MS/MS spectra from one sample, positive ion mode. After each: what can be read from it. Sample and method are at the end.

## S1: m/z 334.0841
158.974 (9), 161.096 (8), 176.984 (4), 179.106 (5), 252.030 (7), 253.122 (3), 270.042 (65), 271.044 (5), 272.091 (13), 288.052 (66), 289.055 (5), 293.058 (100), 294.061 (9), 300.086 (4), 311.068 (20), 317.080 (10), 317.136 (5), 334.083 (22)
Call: Not annotated. RT 4.2 min.

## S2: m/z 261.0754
159.080 (3, C11H11O+), 167.049 (2), 175.075 (2), 177.091 (3, C11H13O2+ (loss of C3O3)), 184.051 (5), 187.075 (23, C12H11O2+ (loss of C2H2O3)), 189.090 (3, C12H13O2+ (loss of C2O3)), 191.070 (2), 199.075 (5, C13H11O2+ (loss of CH2O3)), 205.085 (4, C12H13O3+ (loss of C2O2)), 215.070 (22, C13H11O3+ (loss of CH2O2)), 217.085 (34, C13H13O3+ (loss of CO2)), 218.089 (2), 219.065 (4, C12H11O4+ (loss of C2H2O)), 233.080 (18, C13H13O4+ (loss of CO)), 243.065 (53, C14H11O4+ (loss of H2O)), 244.068 (4), 261.075 (100, precursor)
Call: Ion formula C14H13O5+; adduct and structure open. RT 4.2 min.

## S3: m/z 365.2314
81.070 (35, C6H9+), 95.049 (27, C6H7O+), 99.080 (27, C6H11O+), 109.101 (49, C8H13+), 119.085 (26, C9H11+), 121.101 (33), 123.044 (48, C7H7O2+), 141.054 (43, C7H9O3+), 189.163 (46, C14H21+), 213.127 (31), 221.117 (48, C13H17O3+), 231.137 (59, C15H19O2+), 243.065 (28), 249.148 (100, C15H21O3+), 311.200 (30, C21H27O2+ (loss of 3 H2O)), 329.210 (69, C21H29O3+ (loss of 2 H2O)), 347.221 (64, C21H31O4+ (loss of H2O)), 365.231 (34, precursor)
Call: Ion formula C21H33O5+; adduct and structure open. RT 4.2 min.

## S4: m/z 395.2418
109.101 (50, C8H13+), 119.085 (36, C9H11+), 121.101 (60), 123.044 (51, C7H7O2+), 127.112 (38, C8H15O+), 139.039 (91, C7H7O3+), 145.101 (57, C11H13+), 147.117 (40, C11H15+), 153.054 (79, C8H9O3+), 187.148 (65, C14H19+), 189.163 (51, C14H21+), 241.122 (34), 309.184 (50, C21H25O2+ (loss of CH10O4)), 327.195 (72, C21H27O3+ (loss of CH8O3)), 341.210 (38, C22H29O3+ (loss of 3 H2O)), 359.221 (100, C22H31O4+ (loss of 2 H2O)), 377.232 (80, C22H33O5+ (loss of H2O)), 395.245 (45, precursor)
Call: Ion formula C22H35O6+; adduct and structure open. Likely class: Prenol lipids. RT 4.2 min.

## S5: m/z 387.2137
139.073 (11, C6H12NaO2+), 163.036 (5, C7H8NaO3+), 229.156 (7, C14H22NaO+), 247.166 (46, C14H24NaO2+), 248.170 (5), 369.203 (2), 387.213 (100, precursor)
Call: C21H32NaO5+; most likely C21H32O5 as [M+Na]+. No structure assigned. Likely class: Prenol lipids. RT 4.2 min.
Chance of each structure for C21H32O5 [M+Na]+: Tricycloalternarene E, CC(CO)CCCC(C)C1=CCC2(C)OC3=C(CC12O)C(=O)C(O)CC3, p=0.04; Tricycloalternarene 6a, CC(CCC(O)C(C)(C)O)C1=CCC2(C)OC3=C(CC12)C(=O)CCC3O, p=0.03; Tricycloalternarene 6b, CC(CCC(O)C(C)(C)O)C1=CCC2(C)OC3=C(CC12)C(=O)C(O)CC3, p=0.03; not listed, p=0.90

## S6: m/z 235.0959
129.070 (4), 151.039 (2), 157.064 (3), 158.072 (3), 161.059 (3), 161.096 (20, C11H13O+ (loss of C2H2O3)), 174.067 (10, C11H10O2+•), 175.075 (33, C11H11O2+ (loss of C2H4O2)), 175.110 (2), 185.059 (17, C12H9O2+ (loss of CH6O2)), 189.091 (34, C12H13O2+ (loss of CH2O2)), 190.094 (2), 191.070 (30, C11H11O3+ (loss of C2H4O)), 193.049 (2), 207.065 (4), 217.085 (100, C13H13O3+ (loss of H2O)), 218.089 (7), 235.096 (70, precursor)
Call: C13H15O4+; most likely C13H14O4 as [M+H]+. No structure assigned. RT 4.3 min.

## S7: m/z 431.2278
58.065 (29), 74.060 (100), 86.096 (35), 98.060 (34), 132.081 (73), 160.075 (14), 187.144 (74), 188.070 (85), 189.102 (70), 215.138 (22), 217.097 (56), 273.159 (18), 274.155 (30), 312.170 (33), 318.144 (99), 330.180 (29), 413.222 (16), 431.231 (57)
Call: Unassigned. RT 4.3 min.

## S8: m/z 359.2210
81.070 (14, C6H9+), 83.049 (27, C5H7O+), 85.028 (100, C4H5O2+), 117.054 (30, C5H9O3+), 123.044 (12, C7H7O2+), 145.101 (20, C11H13+), 159.116 (17, C12H15+), 187.148 (15, C14H19+), 199.111 (15, C14H15O+), 201.163 (14, C15H21+), 225.127 (12, C16H17O+), 255.174 (16, C18H23O+), 257.044 (21), 281.189 (12, C20H25O+ (loss of C2H6O3)), 309.184 (17, C21H25O2+ (loss of CH6O2)), 323.199 (14, C22H27O2+ (loss of 2 H2O)), 341.210 (19, C22H29O3+ (loss of H2O)), 359.221 (97, precursor)
Call: Ion formula C22H31O4+; adduct and structure open. RT 4.3 min.

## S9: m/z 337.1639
87.044 (79, C4H7O2+), 99.044 (25, C5H7O2+), 115.039 (34, C5H7O3+), 119.085 (55, C9H11+), 133.101 (42, C10H13+), 140.032 (26), 161.096 (100, C11H13O+), 175.111 (22, C12H15O+), 177.127 (78, C12H17O+), 179.106 (88, C11H15O2+), 225.084 (37), 241.122 (25, C16H17O2+ (loss of C2H8O4)), 255.137 (42, C17H19O2+ (loss of CH6O4)), 259.132 (25, C16H19O3+ (loss of C2H6O3)), 273.148 (32, C17H21O3+ (loss of CH2O2 + H2O)), 283.132 (36, C18H19O3+ (loss of 3 H2O)), 301.143 (54, C18H21O4+ (loss of 2 H2O)), 319.153 (72, C18H23O5+ (loss of H2O))
Call: Ion formula C18H25O6+; adduct and structure open. RT 4.3 min.

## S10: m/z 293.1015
69.033 (2), 197.059 (3, C13H9O2+ (loss of C2H8O4)), 201.091 (6, C13H13O2+ (loss of C2H4O4)), 211.075 (4, C14H11O2+ (loss of CH6O4)), 213.091 (5, C14H13O2+ (loss of CH4O4)), 215.070 (2, C13H11O3+ (loss of C2H6O3)), 217.086 (4), 225.054 (3, C14H9O3+ (loss of CH8O3)), 229.085 (21, C14H13O3+ (loss of CH2O2 + H2O)), 231.101 (5, C14H15O3+ (loss of CH2O3)), 239.070 (9, C15H11O3+ (loss of 3 H2O)), 243.065 (3), 247.096 (3, C14H15O4+ (loss of CH2O2)), 257.080 (100, C15H13O4+ (loss of 2 H2O)), 258.084 (8), 261.075 (4), 275.091 (23, C15H15O5+ (loss of H2O)), 293.101 (4, precursor)
Call: Putatively Altenuene (C15H16O6, [M+H]+): COc1cc(O)c2c(c1)C1=CC(O)C(O)CC1(C)OC2=O. (Organoheterocyclic compounds > Benzopyrans). RT 4.3 min.

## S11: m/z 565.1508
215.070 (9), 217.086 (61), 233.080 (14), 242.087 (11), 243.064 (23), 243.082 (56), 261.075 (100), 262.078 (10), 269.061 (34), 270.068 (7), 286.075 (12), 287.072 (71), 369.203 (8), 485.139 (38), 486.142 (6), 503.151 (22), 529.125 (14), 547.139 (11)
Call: No confident match or formula. RT 4.3 min.

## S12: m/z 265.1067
83.049 (25, C5H7O+), 135.044 (10, C8H7O2+), 139.039 (100, C7H7O3+), 139.075 (8, C8H11O2+), 159.080 (7, C11H11O+), 177.091 (7, C11H13O2+ (loss of C3H4O3)), 188.083 (7), 191.106 (13, C12H15O2+ (loss of C2H2O3)), 203.106 (94, C13H15O2+ (loss of CH2O3)), 204.110 (7), 205.122 (10), 219.101 (10, C13H15O3+ (loss of CH2O2)), 223.132 (7), 229.122 (5), 247.096 (47, C14H15O4+ (loss of H2O)), 247.132 (9), 247.169 (5), 265.107 (71, precursor)
Call: Ion formula C14H17O5+; adduct and structure open. RT 4.4 min.

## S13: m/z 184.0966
72.081 (3, C4H10N+), 83.049 (3, C5H7O+), 93.070 (3, C7H9+ (loss of C2H5NO3)), 97.065 (4, C6H9O+ (loss of C3H5NO2)), 111.044 (4, C6H7O2+ (loss of C3H7NO)), 111.080 (3, C7H11O+ (loss of C2H3NO2)), 121.064 (4, C8H9O+ (loss of CH5NO2)), 123.044 (5, C7H7O2+ (loss of C2H7NO)), 124.076 (2, C7H10NO+ (loss of C2H4O2)), 125.059 (31, C7H9O2+ (loss of C2H5NO)), 139.075 (41, C8H11O2+ (loss of CH3NO)), 142.050 (4, C6H8NO3+ (loss of C3H6)), 142.086 (4, C7H12NO2+ (loss of C2H2O)), 157.086 (6, C8H13O3+ (loss of HCN)), 165.091 (3), 166.085 (10, C9H12NO2+ (loss of H2O)), 167.070 (24, C9H11O3+ (loss of NH3)), 184.096 (100, precursor)
Call: C9H14NO3+; most likely C9H13NO3 as [M+H]+. No structure assigned. RT 4.4 min.
Chance of each structure for C9H13NO3 [M+H]+: 3-Aipta, CC(=O)C1=C(O)C(C(C)C)NC1=O, p=0.15; not listed, p=0.85

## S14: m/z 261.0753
86.060 (3), 120.047 (3), 125.096 (10), 159.080 (2), 173.096 (3, C12H13O+ (loss of C2O4)), 177.090 (8, C11H13O2+ (loss of C3O3)), 187.075 (12, C12H11O2+ (loss of C2H2O3)), 189.091 (4, C12H13O2+ (loss of C2O3)), 199.075 (5, C13H11O2+ (loss of CH2O3)), 205.085 (10, C12H13O3+ (loss of C2O2)), 215.070 (15, C13H11O3+ (loss of CH2O2)), 217.085 (64, C13H13O3+ (loss of CO2)), 218.089 (4), 219.064 (6, C12H11O4+ (loss of C2H2O)), 233.080 (25, C13H13O4+ (loss of CO)), 243.065 (28, C14H11O4+ (loss of H2O)), 243.137 (3), 261.075 (100, precursor)
Call: Ion formula C14H13O5+; adduct and structure open. Possibly an in-source product of S11. RT 4.4 min.

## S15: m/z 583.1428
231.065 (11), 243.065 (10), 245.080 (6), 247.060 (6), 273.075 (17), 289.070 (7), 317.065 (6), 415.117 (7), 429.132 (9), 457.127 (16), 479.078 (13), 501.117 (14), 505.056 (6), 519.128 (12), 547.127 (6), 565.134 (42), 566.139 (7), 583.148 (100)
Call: Unknown. RT 4.4 min.

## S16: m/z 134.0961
79.054 (1, C6H7+ (loss of C3H5N)), 91.054 (1), 93.070 (2, C7H9+ (loss of C2H3N)), 105.070 (5, C8H9+ (loss of CH3N)), 107.049 (1), 117.070 (1, C9H9+ (loss of NH3)), 119.073 (16, C8H9N+•), 120.076 (1), 134.096 (100, precursor)
Call: Ion formula C9H12N+; adduct and structure open. RT 4.4 min.

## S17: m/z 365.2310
81.070 (23, C6H9+), 95.049 (25, C6H7O+), 109.101 (37, C8H13+), 119.085 (26, C9H11+), 121.101 (27), 123.044 (49, C7H7O2+), 125.096 (23, C8H13O+), 141.054 (35, C7H9O3+), 189.163 (47, C14H21+), 221.117 (42, C13H17O3+), 231.137 (45, C15H19O2+), 249.148 (67, C15H21O3+), 311.200 (33, C21H27O2+ (loss of 3 H2O)), 319.059 (31), 329.210 (100, C21H29O3+ (loss of 2 H2O)), 347.054 (51), 347.220 (68, C21H31O4+ (loss of H2O)), 365.231 (29, precursor)
Call: Ion formula C21H33O5+; adduct and structure open. Likely class: Prenol lipids. RT 4.4 min.

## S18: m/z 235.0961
129.070 (4, C10H9+), 151.039 (4, C8H7O3+ (loss of C5H8O)), 161.059 (3), 161.096 (20, C11H13O+ (loss of C2H2O3)), 161.132 (4), 174.067 (10), 175.075 (33, C11H11O2+ (loss of C2H4O2)), 175.111 (6), 185.059 (16, C12H9O2+ (loss of CH6O2)), 189.091 (36, C12H13O2+ (loss of CH2O2)), 191.070 (36, C11H11O3+ (loss of C2H4O)), 193.049 (4), 203.106 (4), 206.089 (4), 217.085 (100, C13H13O3+ (loss of H2O)), 217.121 (4), 218.089 (7), 235.096 (85, precursor)
Call: C13H15O4+; most likely C13H14O4 as [M+H]+. No structure assigned. RT 4.5 min.

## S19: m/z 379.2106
95.049 (32, C6H7O+), 107.085 (28, C8H11+), 119.085 (33, C9H11+), 121.101 (31), 123.044 (92, C7H7O2+), 133.101 (25, C10H13+), 147.116 (46, C11H15+), 157.086 (35, C8H13O3+), 175.148 (39, C13H19+), 180.102 (33), 203.143 (34, C14H19O+), 221.153 (54, C14H21O2+), 297.184 (24, C20H25O2+ (loss of CH6O4)), 315.194 (32, C20H27O3+ (loss of CH2O2 + H2O)), 325.179 (40, C21H25O3+ (loss of 3 H2O)), 343.189 (58, C21H27O4+ (loss of 2 H2O)), 361.200 (57, C21H29O5+ (loss of H2O)), 379.209 (100, precursor)
Call: Ion formula C21H31O6+; adduct and structure open. RT 4.5 min.

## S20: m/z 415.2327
58.065 (100, C3H8N+), 86.096 (5, C5H12N+), 115.086 (11, C5H11N2O+), 132.080 (11, C9H10N+), 143.081 (8, C6H11N2O2+), 171.149 (19, C9H19N2O+), 188.070 (5, C11H10NO2+), 189.102 (27, C11H13N2O+), 199.144 (12, C10H19N2O2+), 217.097 (29, C12H13N2O2+), 238.154 (13, C12H20N3O2+), 256.180 (18, C16H22N3+), 302.149 (44, C16H20N3O3+), 312.170 (46, C18H22N3O2+), 313.173 (6), 330.180 (10, C18H24N3O3+ (loss of C4H7NO)), 358.212 (7, C20H28N3O3+ (loss of C2H3NO)), 415.234 (18, precursor)
Call: Level 2: Tentoxin | C22H30N4O4 | [M+H]+ | CC(C)CC1NC(=O)C(C)N(C)C(=O)CNC(=O)C(=Cc2ccccc2)N(C)C1=O Regioisomers cannot be ruled out by MS2. Belongs to Carboxylic acids and derivatives. RT 4.5 min.

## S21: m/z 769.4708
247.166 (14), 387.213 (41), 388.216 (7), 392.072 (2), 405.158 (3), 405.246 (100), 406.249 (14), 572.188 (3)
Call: Unassigned. RT 4.5 min.

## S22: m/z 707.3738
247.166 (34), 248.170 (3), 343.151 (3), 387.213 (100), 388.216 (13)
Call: Unassigned. RT 4.5 min.

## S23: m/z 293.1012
69.033 (3), 197.059 (3, C13H9O2+ (loss of C2H8O4)), 201.090 (6, C13H13O2+ (loss of C2H4O4)), 203.106 (2, C13H15O2+ (loss of C2H2O4)), 211.075 (4, C14H11O2+ (loss of CH6O4)), 213.091 (4, C14H13O2+ (loss of CH4O4)), 215.070 (2, C13H11O3+ (loss of C2H6O3)), 225.054 (2, C14H9O3+ (loss of CH8O3)), 229.085 (23, C14H13O3+ (loss of CH2O2 + H2O)), 231.101 (4, C14H15O3+ (loss of CH2O3)), 239.070 (9, C15H11O3+ (loss of 3 H2O)), 243.064 (2), 247.096 (3, C14H15O4+ (loss of CH2O2)), 257.080 (100, C15H13O4+ (loss of 2 H2O)), 258.084 (8), 261.075 (2), 275.091 (23, C15H15O5+ (loss of H2O)), 293.102 (4, precursor)
Call: Altenuene, C15H16O6, [M+H]+, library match (level 2). SMILES c1c(OC)cc(O)c2c1C1=CC(O)C(O)CC1(C)OC2=O. Compound class: Organoheterocyclic compounds / Benzopyrans. RT 4.5 min.

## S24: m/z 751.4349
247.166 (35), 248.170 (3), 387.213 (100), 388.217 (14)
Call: No confident match or formula. RT 4.5 min.

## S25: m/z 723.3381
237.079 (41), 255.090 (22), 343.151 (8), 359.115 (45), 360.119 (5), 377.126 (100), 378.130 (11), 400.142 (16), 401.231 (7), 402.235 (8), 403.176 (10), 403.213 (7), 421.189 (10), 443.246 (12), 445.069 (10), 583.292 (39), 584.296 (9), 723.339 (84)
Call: Not annotated. RT 4.5 min.

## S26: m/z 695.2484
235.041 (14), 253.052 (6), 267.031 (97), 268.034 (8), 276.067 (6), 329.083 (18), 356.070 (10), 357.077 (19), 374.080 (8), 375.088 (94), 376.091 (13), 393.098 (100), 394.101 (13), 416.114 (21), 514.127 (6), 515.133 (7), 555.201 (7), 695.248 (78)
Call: No confident match or formula. RT 4.5 min.

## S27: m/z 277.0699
175.075 (7, C11H11O2+), 177.091 (7, C11H13O2+ (loss of C3O4)), 203.070 (35, C12H11O3+ (loss of C2H2O3)), 204.073 (3), 205.085 (8, C12H13O3+ (loss of C2O3)), 217.050 (3), 217.085 (4), 231.065 (92, C13H11O4+ (loss of CH2O2)), 232.068 (8), 233.080 (6, C13H13O4+ (loss of CO2)), 258.084 (3), 259.060 (100, C14H11O5+ (loss of H2O)), 260.063 (10), 277.070 (12, precursor)
Call: C14H13O6+; most likely C14H12O6 as [M+H]+. No structure assigned. RT 4.5 min.

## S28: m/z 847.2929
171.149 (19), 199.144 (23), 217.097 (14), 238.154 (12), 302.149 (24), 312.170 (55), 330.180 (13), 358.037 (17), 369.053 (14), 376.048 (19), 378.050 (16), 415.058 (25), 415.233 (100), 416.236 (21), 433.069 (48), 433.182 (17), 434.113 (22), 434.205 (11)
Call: Unknown. RT 4.6 min.

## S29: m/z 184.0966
93.070 (4, C7H9+ (loss of C2H5NO3)), 97.065 (5, C6H9O+ (loss of C3H5NO2)), 109.101 (3, C8H13+ (loss of CHNO3)), 111.044 (6, C6H7O2+ (loss of C3H7NO)), 111.080 (3, C7H11O+ (loss of C2H3NO2)), 121.065 (4, C8H9O+ (loss of CH5NO2)), 123.044 (8, C7H7O2+ (loss of C2H7NO)), 125.060 (31, C7H9O2+ (loss of C2H5NO)), 133.101 (5), 139.075 (42, C8H11O2+ (loss of CH3NO)), 142.050 (4, C6H8NO3+ (loss of C3H6)), 142.086 (4, C7H12NO2+ (loss of C2H2O)), 151.111 (3), 157.086 (6, C8H13O3+ (loss of HCN)), 165.091 (5), 166.085 (10, C9H12NO2+ (loss of H2O)), 167.070 (24, C9H11O3+ (loss of NH3)), 184.096 (100, precursor)
Call: C9H14NO3+; most likely C9H13NO3 as [M+H]+. No structure assigned. RT 4.6 min.
Chance of each structure for C9H13NO3 [M+H]+: 3-Aipta, CC(=O)C1=C(O)C(C(C)C)NC1=O, p=0.15; not listed, p=0.85

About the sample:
Organism: Alternaria
Instrument: Q Exactive
This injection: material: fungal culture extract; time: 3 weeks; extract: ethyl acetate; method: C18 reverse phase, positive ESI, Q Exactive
Project: Chemical and Genetic Fungal Diversity
MassIVE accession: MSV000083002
